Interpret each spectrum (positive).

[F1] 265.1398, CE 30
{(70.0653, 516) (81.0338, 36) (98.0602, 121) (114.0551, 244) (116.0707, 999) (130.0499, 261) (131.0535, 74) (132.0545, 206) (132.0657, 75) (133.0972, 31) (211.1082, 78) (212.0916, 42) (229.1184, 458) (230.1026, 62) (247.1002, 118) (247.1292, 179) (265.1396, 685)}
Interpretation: Ion C10H21N2O6+, likely [M+H]+ of C10H20N2O6; structure open. Eluted at 9.8 min.
Annotated peaks: 70.0653 = C4H8N+ | 98.0602 = C5H8NO+ | 114.0551 = C5H8NO2+ | 116.0707 = C5H10NO2+ | 130.0499 = C5H8NO3+ | 132.0657 = C5H10NO3+ | 211.1082 = C10H15N2O3+ (3 H2O lost) | 212.0916 = C10H14NO4+ (2 H2O + NH3 lost) | 229.1184 = C10H17N2O4+ (2 H2O lost) | 230.1026 = C10H16NO5+ (H2O + NH3 lost) | 247.1292 = C10H19N2O5+ (H2O lost) | 265.1396 = C10H21N2O6+ (precursor)

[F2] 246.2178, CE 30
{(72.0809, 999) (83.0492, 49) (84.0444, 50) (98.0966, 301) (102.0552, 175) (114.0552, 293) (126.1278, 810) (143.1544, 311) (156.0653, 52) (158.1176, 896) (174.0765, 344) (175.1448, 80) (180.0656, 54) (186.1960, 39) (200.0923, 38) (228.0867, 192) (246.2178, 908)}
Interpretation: Ion C12H28N3O2+, likely [M+H]+ of C12H27N3O2; structure open. Eluted at 9.8 min.
Annotated peaks: 72.0809 = C4H10N+ | 83.0492 = C5H7O+ | 84.0444 = C4H6NO+ | 98.0966 = C6H12N+ | 102.0552 = C4H8NO2+ | 114.0552 = C5H8NO2+ | 126.1278 = C8H16N+ | 143.1544 = C8H19N2+ | 158.1176 = C8H16NO2+ (C4H12N2 lost) | 175.1448 = C8H19N2O2+ (C4H9N lost) | 246.2178 = C12H28N3O2+ (precursor)

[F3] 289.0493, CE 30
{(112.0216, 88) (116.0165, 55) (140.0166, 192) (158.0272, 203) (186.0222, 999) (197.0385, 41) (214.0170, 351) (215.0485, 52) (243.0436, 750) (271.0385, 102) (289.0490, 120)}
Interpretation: Ion C10H13N2O6S+, likely [M+H]+ of C10H12N2O6S; structure open. Eluted at 9.9 min.
Annotated peaks: 112.0216 = C5H6NS+ | 116.0165 = C4H6NOS+ | 140.0166 = C6H6NOS+ | 158.0272 = C6H8NO2S+ | 186.0222 = C7H8NO3S+ | 197.0385 = C8H9N2O2S+ (C2H4O4 lost) | 214.0170 = C8H8NO4S+ (C2H5NO2 lost) | 215.0485 = C8H11N2O3S+ (C2H2O3 lost) | 243.0436 = C9H11N2O4S+ (CH2O2 lost) | 271.0385 = C10H11N2O5S+ (H2O lost) | 289.0490 = C10H13N2O6S+ (precursor)

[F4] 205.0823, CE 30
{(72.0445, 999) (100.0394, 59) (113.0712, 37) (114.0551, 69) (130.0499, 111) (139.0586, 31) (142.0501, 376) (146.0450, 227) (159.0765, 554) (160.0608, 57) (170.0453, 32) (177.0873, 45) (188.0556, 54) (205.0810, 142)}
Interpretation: Ion C7H13N2O5+, likely [M+H]+ of C7H12N2O5; structure open. Eluted at 10.0 min.
Possible structures for C7H12N2O5 [M+H]+ (probability): 6% O=CNCCN(CC(=O)O)CC(=O)O (in silico) | 5% 5-amino-2-(carboxymethylamino)-5-oxopentanoic acid, NC(=O)CCC(NCC(=O)O)C(=O)O | 89% something else
Annotated peaks: 72.0445 = C3H6NO+ | 100.0394 = C4H6NO2+ | 114.0551 = C5H8NO2+ (C2H5NO3 lost) | 130.0499 = C5H8NO3+ (C2H5NO2 lost) | 142.0501 = C6H8NO3+ (CH5NO2 lost) | 146.0450 = C5H8NO4+ (C2H5NO lost) | 159.0765 = C6H11N2O3+ (CH2O2 lost) | 160.0608 = C6H10NO4+ (CH3NO lost) | 177.0873 = C6H13N2O4+ (CO lost) | 188.0556 = C7H10NO5+ (NH3 lost) | 205.0810 = C7H13N2O5+ (precursor)

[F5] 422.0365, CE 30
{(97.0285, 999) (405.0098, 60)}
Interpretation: The ion is C9H18N3O12P2+. Eluted at 10.0 min.
Annotated peaks: 97.0285 = C5H5O2+ | 405.0098 = C9H15N2O12P2+ (NH3 lost)

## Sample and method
Source: Arabidopsis thaliana
Mass spectrometer: Thermo Q Exactive HF hybrid Orbitrap
This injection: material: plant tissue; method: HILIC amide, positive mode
Dataset: Arabidopsis Nit1 knockout metabolomics
Accession: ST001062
